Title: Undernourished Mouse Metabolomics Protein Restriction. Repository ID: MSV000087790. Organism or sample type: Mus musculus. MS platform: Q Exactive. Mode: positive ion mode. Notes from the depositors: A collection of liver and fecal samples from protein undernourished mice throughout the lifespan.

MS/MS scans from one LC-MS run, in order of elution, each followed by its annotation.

{"title": "F1", "z": "1+", "rt_seconds": 228, "precursor_mz": 450.1972, "peakList": {"57.0337": [51, "C3H5O+"],"61.0288": 33,"69.0334": 39,"70.0651": 39,"71.0492": [374, "C4H7O+"],"72.0807": 30,"73.0284": [59, "C3H5O2+"],"83.0491": [55, "C5H7O+"],"85.0284": [464, "C4H5O2+"],"86.0964": 42,"87.0440": 27,"91.0542": [1000, "C7H7+"],"92.0575": 23,"97.0284": [46, "C5H5O2+"],"105.0703": 34,"109.0647": 24,"111.0441": 34,"115.0389": 24,"119.0334": 33,"125.0221": 23,"129.0550": [212, "C6H9O3+"],"133.0647": 26,"137.0444": [81, "C4H9O5+"],"147.0651": [88, "C6H11O4+"],"159.0312": 27,"164.0917": 40,"205.0882": 30,"205.9725": 26,"227.0910": 29,"233.0806": [62, "C13H13O4+"],"271.0809": [57, "C12H15O7+"],"289.0924": [45, "C12H17O8+"],"342.1162": 30,"399.9826": 30}}
Assignment: Likely formula C19H28O11 ([M+NH4]+, ion C19H32NO11+). (p = 0.99)

{"title": "F2", "z": "1+", "rt_seconds": 230, "precursor_mz": 351.1553, "peakList": {"56.0498": 33,"70.0649": 30,"82.0653": [56, "C5H8N+"],"82.9461": 32,"84.0808": [332, "C5H10N+"],"86.0962": [67, "C5H12N+"],"120.0110": 59,"143.1503": 40,"183.1044": 57,"184.1119": [77, "C13H14N+"],"190.0862": [66, "C11H12NO2+"],"204.0656": [47, "C11H10NO3+"],"222.0762": [144, "C11H12NO4+"],"241.1329": [123, "C15H17N2O+"],"242.1175": [765, "C15H16NO2+"],"254.2192": 34,"259.1444": [268, "C15H19N2O2+"],"260.1281": [83, "C15H18NO3+"],"270.1123": [107, "C16H16NO3+"],"287.1390": [888, "C16H19N2O3+"],"305.1497": [1000, "C16H21N2O4+"],"333.1447": 38,"351.1541": [600, "precursor"]}}
Assignment: Likely formula C17H22N2O6 ([M+H]+, ion C17H23N2O6+). Likely class: Carboxylic acids and derivatives. (p = 0.83)

{"title": "F3", "z": "1+", "rt_seconds": 230, "precursor_mz": 628.3309, "peakList": {"50.0448": 22,"70.0652": [1000, "C4H8N+"],"72.0808": [152, "C4H10N+"],"84.0444": 37,"86.0965": [131, "C5H12N+"],"102.0552": [58, "C4H8NO2+"],"110.8918": 27,"127.0866": [180, "C6H11N2O+"],"132.1021": 39,"141.0659": 33,"141.1023": [61, "C7H13N2O+"],"155.0818": [213, "C7H11N2O2+"],"159.0769": [45, "C6H11N2O3+"],"169.0975": 28,"186.1239": [107, "C8H16N3O2+"],"197.1287": [73, "C10H17N2O2+"],"214.1194": [40, "C9H16N3O3+"],"219.9991": 30,"228.0502": 24,"243.1332": [55, "C11H19N2O4+"],"284.1239": [124, "C12H18N3O5+"],"297.7838": 29,"391.1943": 28,"399.1684": 32,"415.2188": [586, "C18H31N4O7+"],"552.8099": 33}}
Assignment: Likely formula C27H45N7O10 ([M+H]+, ion C27H46N7O10+). Likely class: Carboxylic acids and derivatives. (p = 0.91)

{"title": "F4", "z": "1+", "rt_seconds": 231, "precursor_mz": 323.1975, "peakList": {"53.8973": 38,"55.0545": [49, "C4H7+"],"74.9899": 64,"83.0491": [198, "C5H7O+"],"84.0808": [777, "C5H10N+"],"107.0492": [729, "C7H7O+"],"114.9570": 42,"129.1024": [553, "C6H13N2O+"],"130.0864": [269, "C6H12NO2+"],"131.0527": 538,"147.1128": [138, "C6H15N2O2+"],"154.1224": [62, "C9H16NO+"],"193.1082": 355,"199.1448": [59, "C10H19N2O2+"],"202.1075": [47, "C9H16NO4+"],"217.1549": [1000, "C10H21N2O3+"],"259.9818": 50,"323.1957": [433, "precursor"]}}
Assignment: Likely formula C17H26N2O4 ([M+H]+, ion C17H27N2O4+). Likely class: Carboxylic acids and derivatives. (p = 0.93).
Chance of each structure for C17H26N2O4 [M+H]+: 0.20 CCCC(=O)NC(CCCCNCc1ccccc1O)C(=O)O (in silico); 0.80 not listed

{"title": "F5", "z": "1+", "rt_seconds": 233, "precursor_mz": 335.1129, "peakList": {"65.0386": [122, "C5H5+"],"67.0542": [168, "C5H7+"],"71.0124": [55, "C3H3O2+"],"79.0541": [136, "C6H7+"],"81.0335": [67, "C5H5O+"],"93.0335": [231, "C6H5O+"],"95.0492": [137, "C6H7O+"],"97.0649": [258, "C6H9O+"],"107.0490": [227, "C7H7O+"],"109.0286": [57, "C6H5O2+"],"111.0446": [64, "C6H7O2+"],"116.9504": 56,"121.0285": [195, "C7H5O2+"],"121.0649": [72, "C8H9O+"],"122.0367": 55,"123.0442": [216, "C7H7O2+"],"125.0601": [77, "C7H9O2+"],"127.0868": 58,"133.0284": [65, "C8H5O2+"],"135.0440": [224, "C8H7O2+"],"137.0235": [1000, "C7H5O3+"],"137.0596": [669, "C8H9O2+"],"139.0388": [59, "C7H7O3+"],"149.0599": [114, "C9H9O2+"],"151.0392": [200, "C8H7O3+"],"153.0544": [406, "C8H9O3+"],"163.0388": [140, "C9H7O3+"],"164.0465": 85,"175.0892": 56,"177.0546": [85, "C10H9O3+"],"181.0497": [171, "C9H9O4+"],"182.0577": 65,"269.0809": [65, "C16H13O4+"],"287.0912": [99, "C16H15O5+"],"299.0921": [68, "C17H15O5+"],"335.1095": [71, "precursor"]}}
Assignment: Likely formula C17H18O7 ([M+H]+, ion C17H19O7+). (p = 0.82).
Chance of each structure for C17H18O7 [M+H]+: 0.19 COc1cc(CO)ccc1OC(CO)C(=O)c1ccc(O)c(O)c1 (in silico); 0.81 not listed

{"title": "F6", "z": "1+", "rt_seconds": 234, "precursor_mz": 427.2236, "peakList": {"70.0652": [42, "C4H8N+"],"107.0489": [40, "C7H7O+"],"108.0807": [63, "C7H10N+"],"120.0808": [67, "C8H10N+"],"123.0442": [113, "C7H7O2+"],"136.0758": [43, "C8H10NO+"],"138.0914": [140, "C8H12NO+"],"154.0863": 25,"162.0915": [58, "C10H12NO+"],"168.1022": [58, "C9H14NO2+"],"180.1019": [1000, "C10H14NO2+"],"234.8517": 21,"274.1445": 38,"290.1369": 112,"305.1857": [60, "C17H25N2O3+"]}}
Assignment: The ion is C24H31N2O5+. (p = 0.92)

{"title": "F7", "z": "1+", "rt_seconds": 235, "precursor_mz": 464.1769, "peakList": {"57.0337": [50, "C3H5O+"],"68.0172": 22,"68.9139": 22,"70.0652": 74,"71.0492": [283, "C4H7O+"],"83.0490": [43, "C5H7O+"],"84.0808": 33,"85.0284": [259, "C4H5O2+"],"86.0964": 41,"91.0542": [1000, "C7H7+"],"105.0695": 32,"107.1377": 26,"110.0601": 26,"119.0338": [73, "C4H7O4+"],"129.0545": [95, "C6H9O3+"],"133.0646": 25,"137.0445": [107, "C4H9O5+"],"147.0651": [101, "C6H11O4+"],"164.0924": 31,"173.0302": 29,"227.0915": [94, "C11H15O5+"],"260.2576": 25,"381.4124": 30,"403.7243": 29}}
Assignment: Formula only (level 4): ion C19H30NO12+; adduct uncertain.

{"title": "F8", "z": "1+", "rt_seconds": 238, "precursor_mz": 280.1219, "peakList": {"55.0544": 30,"58.9953": [44, "C2H3S+"],"67.0543": [54, "C5H7+"],"69.0699": 39,"73.0284": [59, "C3H5O2+"],"74.0059": [375, "C2H4NS+"],"85.0106": 35,"86.0964": [155, "C5H12N+"],"86.9899": [43, "C3H3OS+"],"87.0998": 43,"88.0393": [73, "C3H6NO2+"],"89.0056": [57, "C3H5OS+"],"93.0699": [67, "C7H9+"],"95.0856": [312, "C7H11+"],"107.0490": [52, "C7H7O+"],"113.0961": 34,"120.0115": [1000, "C3H6NO2S+"],"120.0808": [216, "C8H10N+"],"121.0842": 159,"123.0803": [46, "C8H11O+"],"127.0578": [67, "C7H11S+"],"132.0113": 40,"141.0911": [44, "C8H13O2+"],"149.0233": [70, "C8H5O3+"],"150.0269": 42,"198.0959": 28,"202.0506": 32,"216.1049": [103, "C10H18NO2S+"],"217.0895": 36,"220.0611": 29,"244.1003": [207, "C11H18NO3S+"],"245.0838": [51, "C11H17O4S+"],"262.1111": [194, "C11H20NO4S+"],"262.1390": 34,"263.0941": [115, "C11H19O5S+"],"280.1215": [188, "precursor"]}}
Assignment: Likely formula C11H21NO5S ([M+H]+, ion C11H22NO5S+). Likely class: Carboxylic acids and derivatives. (p = 0.95).
Chance of each structure for C11H21NO5S [M+H]+: 0.15 CCCCCC(O)C(SCC(N)C(=O)O)C(=O)O (in silico); 0.85 not listed

{"title": "F9", "z": "1+", "rt_seconds": 243, "precursor_mz": 223.1697, "peakList": {"55.0545": [77, "C4H7+"],"57.0703": [52, "C4H9+"],"58.0653": 34,"59.0117": 30,"67.0543": [191, "C5H7+"],"69.0699": [75, "C5H9+"],"71.0491": [48, "C4H7O+"],"73.0649": 34,"77.8846": 31,"79.0543": [102, "C6H7+"],"81.0699": [722, "C6H9+"],"83.0856": [56, "C6H11+"],"91.0542": [50, "C7H7+"],"93.0699": [202, "C7H9+"],"95.0856": [1000, "C7H11+"],"105.0700": 31,"107.0855": [427, "C8H11+"],"109.0656": [45, "C7H9O+"],"109.1013": [314, "C8H13+"],"121.1011": [105, "C9H13+"],"123.0804": [88, "C8H11O+"],"123.1170": [319, "C9H15+"],"135.1172": [48, "C10H15+"],"145.1009": [49, "C11H13+"],"149.0232": 100,"149.0595": 51,"149.0965": [55, "C10H13O+"],"163.1116": [68, "C11H15O+"],"163.1482": [259, "C12H19+"],"177.0541": 43,"184.0760": 45,"187.1484": [63, "C14H19+"],"205.1224": 41,"205.1591": [115, "C14H21O+"],"223.1693": [323, "precursor"]}}
Assignment: The ion is C14H23O2+. (p = 1.00)

{"title": "F10", "z": "1+", "rt_seconds": 244, "precursor_mz": 273.1125, "peakList": {"67.0545": 37,"69.0338": [55, "C4H5O+"],"79.0542": [110, "C6H7+"],"81.0699": [77, "C6H9+"],"83.0486": [48, "C5H7O+"],"93.0699": [49, "C7H9+"],"95.0493": [42, "C6H7O+"],"96.0461": 36,"99.0803": [43, "C6H11O+"],"101.0603": 38,"105.0698": [118, "C8H9+"],"107.0493": [724, "C7H7O+"],"109.0649": [54, "C7H9O+"],"111.0443": [126, "C6H7O2+"],"123.0804": [43, "C8H11O+"],"131.0492": [52, "C9H7O+"],"132.0566": 76,"133.0645": [101, "C9H9O+"],"159.0438": [69, "C10H7O2+"],"163.1117": 51,"166.0782": 44,"169.0860": [51, "C9H13O3+"],"191.0853": [102, "C15H11+"],"194.0727": 90,"209.0962": [113, "C15H13O+"],"237.0905": [377, "C16H13O2+"],"255.1015": [1000, "C16H15O3+"]}}
Assignment: The ion is C16H17O4+. (p = 1.00)

{"title": "F11", "z": "1+", "rt_seconds": 247, "precursor_mz": 671.3406, "peakList": {"56.0494": [42, "C3H6N+"],"74.0600": [99, "C3H8NO+"],"83.0604": [108, "C4H7N2+"],"84.0444": [509, "C4H6NO+"],"86.0965": [515, "C5H12N+"],"101.0710": [519, "C4H9N2O+"],"115.9562": 46,"119.0494": [57, "C8H7O+"],"120.0809": [301, "C8H10N+"],"136.0759": [1000, "C8H10NO+"],"140.0708": [71, "C7H10NO2+"],"153.0981": 47,"166.0865": [212, "C9H12NO2+"],"212.1035": [109, "C9H14N3O3+"],"230.1141": [77, "C9H16N3O4+"],"249.1598": [216, "C14H21N2O2+"],"277.1554": [166, "C15H21N2O3+"],"292.1267": 61,"377.1810": 134,"395.1923": [106, "C18H27N4O6+"],"405.2141": [195, "C20H29N4O5+"],"488.2519": 65,"506.2589": 92,"530.1115": 65}}
Assignment: Likely formula C33H46N6O9 ([M+H]+, ion C33H47N6O9+). Likely class: Polypeptides. (p = 1.00).
Chance of each structure for C33H46N6O9 [M+H]+: 0.12 CC(C)CC(N)C(=O)NC(Cc1ccc(O)cc1)C(=O)NC(CCC(N)=O)C(=O)NC(C(=O)NC(Cc1ccccc1)C(=O)O)C(C)O (in silico); 0.88 not listed

{"title": "F12", "z": "1+", "rt_seconds": 247, "precursor_mz": 334.1775, "peakList": {"79.0542": 33,"81.0699": [65, "C6H9+"],"86.0965": [734, "C5H12N+"],"97.0649": [47, "C6H9O+"],"109.0645": 34,"121.1014": [43, "C9H13+"],"130.0650": [292, "C9H8N+"],"132.0445": [162, "C8H6NO+"],"157.0760": [185, "C10H9N2+"],"158.0602": [448, "C10H8NO+"],"159.0919": [106, "C10H11N2+"],"175.0867": [619, "C10H11N2O+"],"185.0710": 37,"186.0558": [48, "C11H8NO2+"],"203.0813": [233, "C11H11N2O2+"],"211.1326": [75, "C12H19O3+"],"221.0922": [1000, "C11H13N2O3+"],"235.1688": [49, "C15H23O2+"],"299.1395": [62, "C17H19N2O3+"],"316.1650": 35,"334.1755": [81, "precursor"]}}
Assignment: Likely formula C17H23N3O4 ([M+H]+, ion C17H24N3O4+). (p = 0.95).
Chance of each structure for C17H23N3O4 [M+H]+: 0.11 CC(C)CC(N)C(=O)NC(CC1C(=O)Nc2ccccc21)C(=O)O (in silico); 0.89 not listed
